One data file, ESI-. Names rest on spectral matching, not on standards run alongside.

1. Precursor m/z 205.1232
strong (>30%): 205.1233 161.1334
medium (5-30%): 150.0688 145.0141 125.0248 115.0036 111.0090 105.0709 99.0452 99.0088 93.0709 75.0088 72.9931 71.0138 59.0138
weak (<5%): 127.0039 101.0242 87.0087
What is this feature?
Composition C13H17O2-; not identified further. Collision energy 27.5.
Peak assignments: 205.1233 C13H17O2- precursor; 161.1334 C12H17- loss of CO2; 150.0688 C9H10O2-•; 105.0709 C8H9- loss of C5H8O2; 99.0452 C5H7O2- loss of C8H10; 93.0709 C7H9- loss of C6H8O2; 71.0138 C3H3O2- loss of C10H14; 59.0138 C2H3O2- loss of C11H14

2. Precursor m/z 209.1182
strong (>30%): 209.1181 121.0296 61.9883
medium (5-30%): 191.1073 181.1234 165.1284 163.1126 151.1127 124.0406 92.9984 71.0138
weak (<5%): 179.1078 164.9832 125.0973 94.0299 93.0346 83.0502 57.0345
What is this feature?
Composition C12H17O3-; not identified further. Collision energy 27.5.
Peak assignments: 209.1181 C12H17O3- precursor; 191.1073 C12H15O2- loss of H2O; 181.1234 C11H17O2- loss of CO; 179.1078 C11H15O2- loss of CH2O; 165.1284 C11H17O- loss of CO2; 163.1126 C11H15O- loss of CH2O2; 151.1127 C10H15O- loss of C2H2O2; 125.0973 C8H13O- loss of C4H4O2; 121.0296 C7H5O2- loss of C5H12O; 83.0502 C5H7O- loss of C7H10O2; 71.0138 C3H3O2- loss of C9H14O

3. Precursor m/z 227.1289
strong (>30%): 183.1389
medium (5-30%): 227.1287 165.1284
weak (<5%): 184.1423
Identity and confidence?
Composition C12H19O4-; not identified further. Likely class: Fatty Acyls. Collision energy 27.5.
Peak assignments: 227.1287 C12H19O4- precursor; 183.1389 C11H19O2- loss of CO2; 165.1284 C11H17O- loss of CH2O3

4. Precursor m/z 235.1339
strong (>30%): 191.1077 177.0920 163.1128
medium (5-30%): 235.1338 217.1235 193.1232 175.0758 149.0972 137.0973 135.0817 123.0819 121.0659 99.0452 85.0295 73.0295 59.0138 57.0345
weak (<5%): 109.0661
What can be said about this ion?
Composition C14H19O3-; not identified further. Collision energy 27.5.
Peak assignments: 235.1338 C14H19O3- precursor; 217.1235 C14H17O2- loss of H2O; 193.1232 C12H17O2- loss of C2H2O; 191.1077 C12H15O2- loss of C2H4O; 177.0920 C11H13O2- loss of C3H6O; 175.0758 C11H11O2- loss of C3H8O; 163.1128 C11H15O- loss of C3H4O2; 149.0972 C10H13O- loss of C4H6O2; 137.0973 C9H13O- loss of C5H6O2; 135.0817 C9H11O- loss of C5H8O2; 123.0819 C8H11O- loss of C6H8O2; 121.0659 C8H9O- loss of C6H10O2; 109.0661 C7H9O- loss of C7H10O2; 99.0452 C5H7O2- loss of C9H12O; 85.0295 C4H5O2- loss of C10H14O; 73.0295 C3H5O2- loss of C11H14O; 59.0138 C2H3O2- loss of C12H16O; 57.0345 C3H5O- loss of C11H14O2

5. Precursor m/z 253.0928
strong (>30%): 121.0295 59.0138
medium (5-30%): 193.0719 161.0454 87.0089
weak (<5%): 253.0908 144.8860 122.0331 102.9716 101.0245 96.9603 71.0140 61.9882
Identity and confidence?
C9H17O8-; most likely C7H14O6 as [M+CH3COO]-. No structure assigned. Likely class: Organooxygen compounds. Collision energy 27.5.
Peak assignments: 253.0908 C9H17O8- precursor; 193.0719 C7H13O6- loss of C2H4O2; 161.0454 C6H9O5- loss of C3H8O3; 121.0295 C7H5O2- loss of C2H12O6; 101.0245 C4H5O3- loss of C5H12O5; 87.0089 C3H3O3- loss of C6H14O5; 71.0140 C3H3O2- loss of C6H14O6; 59.0138 C2H3O2- loss of C7H14O6

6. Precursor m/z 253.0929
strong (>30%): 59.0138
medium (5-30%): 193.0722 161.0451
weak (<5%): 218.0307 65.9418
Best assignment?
Composition C9H17O8-; not identified further. Likely class: Organooxygen compounds. Collision energy 27.5.
Peak assignments: 193.0722 C7H13O6- loss of C2H4O2; 161.0451 C6H9O5- loss of C3H8O3; 59.0138 C2H3O2- loss of C7H14O6

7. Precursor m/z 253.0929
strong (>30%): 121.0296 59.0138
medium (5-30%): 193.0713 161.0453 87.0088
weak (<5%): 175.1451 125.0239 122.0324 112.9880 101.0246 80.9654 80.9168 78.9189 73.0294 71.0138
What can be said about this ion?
C9H17O8-; most likely C7H14O6 as [M+CH3COO]-. No structure assigned. Likely class: Organooxygen compounds. Collision energy 27.5.
Peak assignments: 193.0713 C7H13O6- loss of C2H4O2; 161.0453 C6H9O5- loss of C3H8O3; 121.0296 C7H5O2- loss of C2H12O6; 87.0088 C3H3O3- loss of C6H14O5; 59.0138 C2H3O2- loss of C7H14O6

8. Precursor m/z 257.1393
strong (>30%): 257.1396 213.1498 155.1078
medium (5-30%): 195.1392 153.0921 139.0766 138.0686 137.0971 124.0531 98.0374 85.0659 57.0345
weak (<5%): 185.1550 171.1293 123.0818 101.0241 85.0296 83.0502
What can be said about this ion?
C13H21O5-; most likely C13H22O5 as [M-H]-. No structure assigned. Collision energy 27.5.
Peak assignments: 257.1396 C13H21O5- precursor; 213.1498 C12H21O3- loss of CO2; 195.1392 C12H19O2- loss of CH2O3; 185.1550 C11H21O2- loss of C2O3; 155.1078 C9H15O2- loss of C4H6O3; 153.0921 C9H13O2- loss of C4H8O3; 139.0766 C8H11O2- loss of C5H10O3; 137.0971 C9H13O- loss of C4H8O4; 101.0241 C4H5O3- loss of C9H16O2; 85.0659 C5H9O- loss of C8H12O4; 85.0296 C4H5O2- loss of C9H16O3; 83.0502 C5H7O- loss of C8H14O4; 57.0345 C3H5O-

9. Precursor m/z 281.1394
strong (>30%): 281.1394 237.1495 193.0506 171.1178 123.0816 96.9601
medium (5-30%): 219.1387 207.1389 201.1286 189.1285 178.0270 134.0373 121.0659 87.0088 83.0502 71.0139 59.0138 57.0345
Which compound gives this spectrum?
C15H21O5-; most likely C15H22O5 as [M-H]-. No structure assigned. Likely class: Prenol lipids. Collision energy 27.5.
Peak assignments: 281.1394 C15H21O5- precursor; 237.1495 C14H21O3- loss of CO2; 219.1387 C14H19O2- loss of CH2O3; 207.1389 C13H19O2- loss of C2H2O3; 201.1286 C14H17O- loss of CH4O4; 193.0506 C10H9O4- loss of C5H12O; 189.1285 C13H17O- loss of C2H4O4; 178.0270 C9H6O4-•; 171.1178 C13H15- loss of C2H6O5; 134.0373 C8H6O2-•; 123.0816 C8H11O- loss of C7H10O4; 121.0659 C8H9O- loss of C7H12O4; 87.0088 C3H3O3- loss of C12H18O2; 83.0502 C5H7O- loss of C10H14O4; 71.0139 C3H3O2-; 59.0138 C2H3O2-; 57.0345 C3H5O-
Candidates for C15H22O5 [M-H]-, with the chance of each: CC(C=CC1(O)C2(C)COC1(C)CC(O)C2)=CC(=O)O, p=0.43; CC(C=CC1CC2(CO2)CC(CC(=O)O)O1)=CCCO, p=0.09; other, p=0.48

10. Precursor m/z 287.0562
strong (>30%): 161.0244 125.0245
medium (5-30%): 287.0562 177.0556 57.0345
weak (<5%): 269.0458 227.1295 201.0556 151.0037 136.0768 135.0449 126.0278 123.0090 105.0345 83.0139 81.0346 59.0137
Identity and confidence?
Composition C15H11O6-; not identified further. Collision energy 27.5.
Peak assignments: 287.0562 C15H11O6- precursor; 161.0244 C9H5O3- loss of C6H6O3; 125.0245 C6H5O3- loss of C9H6O3; 105.0345 C7H5O- loss of C8H6O5; 83.0139 C4H3O2-; 59.0137 C2H3O2-; 57.0345 C3H5O-

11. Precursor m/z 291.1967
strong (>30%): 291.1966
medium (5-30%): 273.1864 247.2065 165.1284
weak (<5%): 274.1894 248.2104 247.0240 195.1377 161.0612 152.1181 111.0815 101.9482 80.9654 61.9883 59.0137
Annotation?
Composition C18H27O3-; not identified further. Collision energy 27.5.
Peak assignments: 291.1966 C18H27O3- precursor; 273.1864 C18H25O2- loss of H2O; 247.2065 C17H27O- loss of CO2; 165.1284 C11H17O- loss of C7H10O2; 161.0612 C10H9O2- loss of C8H18O; 111.0815 C7H11O- loss of C11H16O2; 59.0137 C2H3O2-

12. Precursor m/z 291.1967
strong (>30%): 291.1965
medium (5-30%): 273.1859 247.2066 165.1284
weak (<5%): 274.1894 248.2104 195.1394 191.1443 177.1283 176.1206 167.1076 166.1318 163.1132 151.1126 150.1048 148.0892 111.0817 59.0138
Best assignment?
Composition C18H27O3-; not identified further. Likely class: Fatty Acyls. Collision energy 27.5.
Peak assignments: 291.1965 C18H27O3- precursor; 273.1859 C18H25O2- loss of H2O; 247.2066 C17H27O- loss of CO2; 195.1394 C12H19O2- loss of C6H8O; 177.1283 C12H17O- loss of C6H10O2; 167.1076 C10H15O2- loss of C8H12O; 165.1284 C11H17O- loss of C7H10O2; 111.0817 C7H11O- loss of C11H16O2; 59.0138 C2H3O2-

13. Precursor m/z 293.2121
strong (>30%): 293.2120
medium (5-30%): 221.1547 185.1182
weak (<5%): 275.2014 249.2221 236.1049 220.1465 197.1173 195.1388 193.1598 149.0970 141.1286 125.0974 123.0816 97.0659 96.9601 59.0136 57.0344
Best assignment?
Composition C18H29O3-; not identified further. Likely class: Fatty Acyls. Collision energy 27.5.
Peak assignments: 293.2120 C18H29O3- precursor; 275.2014 C18H27O2- loss of H2O; 249.2221 C17H29O- loss of CO2; 221.1547 C14H21O2- loss of C4H8O; 220.1465 C14H20O2-•; 195.1388 C12H19O2- loss of C6H10O; 193.1598 C13H21O- loss of C5H8O2; 185.1182 C10H17O3- loss of C8H12; 149.0970 C10H13O- loss of C8H16O2; 141.1286 C9H17O- loss of C9H12O2; 125.0974 C8H13O- loss of C10H16O2; 123.0816 C8H11O- loss of C10H18O2; 97.0659 C6H9O- loss of C12H20O2; 59.0136 C2H3O2-; 57.0344 C3H5O-

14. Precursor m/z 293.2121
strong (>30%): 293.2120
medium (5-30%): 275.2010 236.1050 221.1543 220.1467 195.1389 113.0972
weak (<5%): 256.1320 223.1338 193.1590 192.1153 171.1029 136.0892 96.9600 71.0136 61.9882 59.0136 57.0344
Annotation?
Composition C18H29O3-; not identified further. Likely class: Fatty Acyls. Collision energy 27.5.
Peak assignments: 293.2120 C18H29O3- precursor; 275.2010 C18H27O2- loss of H2O; 223.1338 C13H19O3- loss of C5H10; 221.1543 C14H21O2- loss of C4H8O; 220.1467 C14H20O2-•; 195.1389 C12H19O2- loss of C6H10O; 192.1153 C12H16O2-•; 171.1029 C9H15O3- loss of C9H14; 136.0892 C9H12O-•; 113.0972 C7H13O- loss of C11H16O2; 71.0136 C3H3O2-; 59.0136 C2H3O2-; 57.0344 C3H5O-

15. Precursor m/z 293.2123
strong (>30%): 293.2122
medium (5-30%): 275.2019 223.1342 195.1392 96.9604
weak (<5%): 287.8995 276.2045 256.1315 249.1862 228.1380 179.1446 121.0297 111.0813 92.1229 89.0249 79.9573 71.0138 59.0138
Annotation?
Composition C18H29O3-; not identified further. Likely class: Fatty Acyls. Collision energy 27.5.
Peak assignments: 293.2122 C18H29O3- precursor; 275.2019 C18H27O2- loss of H2O; 249.1862 C16H25O2- loss of C2H4O; 223.1342 C13H19O3- loss of C5H10; 195.1392 C12H19O2- loss of C6H10O; 179.1446 C12H19O- loss of C6H10O2; 121.0297 C7H5O2- loss of C11H24O; 111.0813 C7H11O- loss of C11H18O2; 89.0249 C3H5O3-; 71.0138 C3H3O2-; 59.0138 C2H3O2-

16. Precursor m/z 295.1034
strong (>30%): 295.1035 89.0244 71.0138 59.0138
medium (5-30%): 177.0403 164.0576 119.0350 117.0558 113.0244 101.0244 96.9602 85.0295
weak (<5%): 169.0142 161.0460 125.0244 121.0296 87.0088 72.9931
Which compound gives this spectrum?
Composition C11H19O9-; not identified further. Collision energy 27.5.
Peak assignments: 295.1035 C11H19O9- precursor; 177.0403 C6H9O6- loss of C5H10O3; 161.0460 C6H9O5- loss of C5H10O4; 125.0244 C6H5O3- loss of C5H14O6; 121.0296 C7H5O2- loss of C4H14O7; 119.0350 C4H7O4- loss of C7H12O5; 117.0558 C5H9O3- loss of C6H10O6; 113.0244 C5H5O3- loss of C6H14O6; 101.0244 C4H5O3- loss of C7H14O6; 89.0244 C3H5O3-; 85.0295 C4H5O2-; 72.9931 C2HO3-; 71.0138 C3H3O2-; 59.0138 C2H3O2-

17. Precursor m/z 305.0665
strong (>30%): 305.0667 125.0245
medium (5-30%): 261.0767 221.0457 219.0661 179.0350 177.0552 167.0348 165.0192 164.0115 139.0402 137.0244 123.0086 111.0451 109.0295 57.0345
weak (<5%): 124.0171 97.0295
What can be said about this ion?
Level 2: Epigallocatechin | C15H14O7 | [M-H]- | Oc1cc(O)c2c(c1)OC(c1cc(O)c(O)c(O)c1)C(O)C2. Belongs to Flavonoids. Collision energy 27.5.
Peak assignments: 305.0667 C15H13O7- precursor; 261.0767 C14H13O5- loss of CO2; 221.0457 C11H9O5- loss of C4H4O2; 219.0661 C12H11O4- loss of C3H2O3; 179.0350 C9H7O4- (piece *C1Oc2cc(O)cc(O)c2CC1O); 177.0552 C10H9O3- loss of C5H4O4; 167.0348 C8H7O4- loss of C7H6O3; 165.0192 C8H5O4- loss of C7H8O3; 139.0402 C7H7O3- loss of C8H6O4; 137.0244 C7H5O3- loss of C8H8O4; 125.0245 C6H5O3- (piece *c1cc(O)c(O)c(O)c1); 111.0451 C6H7O2- loss of C9H6O5; 109.0295 C6H5O2- loss of C9H8O5; 97.0295 C5H5O2-; 57.0345 C3H5O-

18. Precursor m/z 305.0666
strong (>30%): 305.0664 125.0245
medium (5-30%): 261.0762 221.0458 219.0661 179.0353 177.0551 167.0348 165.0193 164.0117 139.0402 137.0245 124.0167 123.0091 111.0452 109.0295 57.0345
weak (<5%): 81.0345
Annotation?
[M-H]-, C15H14O7, c1c(O)cc(O)c2c1OC(c1cc(O)c(O)c(O)c1)C(O)C2, Epigallocatechin [level 2]. Compound class: Flavonoids. Collision energy 27.5.
Peak assignments: 305.0664 C15H13O7- precursor; 261.0762 C14H13O5- loss of CO2; 221.0458 C11H9O5- loss of C4H4O2; 219.0661 C12H11O4- loss of C3H2O3; 179.0353 C9H7O4- (piece *C1Oc2cc(O)cc(O)c2CC1O); 177.0551 C10H9O3- loss of C5H4O4; 167.0348 C8H7O4- loss of C7H6O3; 165.0193 C8H5O4- loss of C7H8O3; 139.0402 C7H7O3- loss of C8H6O4; 137.0245 C7H5O3- loss of C8H8O4; 125.0245 C6H5O3- (piece *c1cc(O)c(O)c(O)c1); 111.0452 C6H7O2- loss of C9H6O5; 109.0295 C6H5O2- loss of C9H8O5; 81.0345 C5H5O-; 57.0345 C3H5O-

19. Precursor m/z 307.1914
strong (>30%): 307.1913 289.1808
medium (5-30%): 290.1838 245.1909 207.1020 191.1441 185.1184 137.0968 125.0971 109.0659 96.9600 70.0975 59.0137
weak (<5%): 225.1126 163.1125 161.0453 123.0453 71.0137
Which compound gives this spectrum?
Composition C18H27O4-; not identified further. Collision energy 27.5.
Peak assignments: 307.1913 C18H27O4- precursor; 289.1808 C18H25O3- loss of H2O; 245.1909 C17H25O- loss of CH2O3; 225.1126 C12H17O4- loss of C6H10; 207.1020 C12H15O3- loss of C6H12O; 191.1441 C13H19O- loss of C5H8O3; 185.1184 C10H17O3- loss of C8H10O; 163.1125 C11H15O- loss of C7H12O3; 137.0968 C9H13O- loss of C9H14O3; 125.0971 C8H13O- loss of C10H14O3; 123.0453 C7H7O2- loss of C11H20O2; 109.0659 C7H9O- loss of C11H18O3; 59.0137 C2H3O2-

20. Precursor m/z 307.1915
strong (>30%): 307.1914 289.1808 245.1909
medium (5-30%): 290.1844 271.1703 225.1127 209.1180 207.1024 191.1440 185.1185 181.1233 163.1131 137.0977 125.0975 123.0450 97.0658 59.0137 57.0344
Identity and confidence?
Composition C18H27O4-; not identified further. Collision energy 27.5.
Peak assignments: 307.1914 C18H27O4- precursor; 289.1808 C18H25O3- loss of H2O; 271.1703 C18H23O2- loss of 2 H2O; 245.1909 C17H25O- loss of CH2O3; 225.1127 C12H17O4- loss of C6H10; 209.1180 C12H17O3- loss of C6H10O; 207.1024 C12H15O3- loss of C6H12O; 191.1440 C13H19O- loss of C5H8O3; 185.1185 C10H17O3- loss of C8H10O; 181.1233 C11H17O2- loss of C7H10O2; 163.1131 C11H15O- loss of C7H12O3; 137.0977 C9H13O- loss of C9H14O3; 125.0975 C8H13O- loss of C10H14O3; 123.0450 C7H7O2- loss of C11H20O2; 97.0658 C6H9O-; 59.0137 C2H3O2-; 57.0344 C3H5O-

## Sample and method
Organism listed for the study: Calliandra haematocephala
MS platform: Q Exactive
Dataset: Reference metabolome of Calliandra haematocephala, several tissues, redundant spectra removed
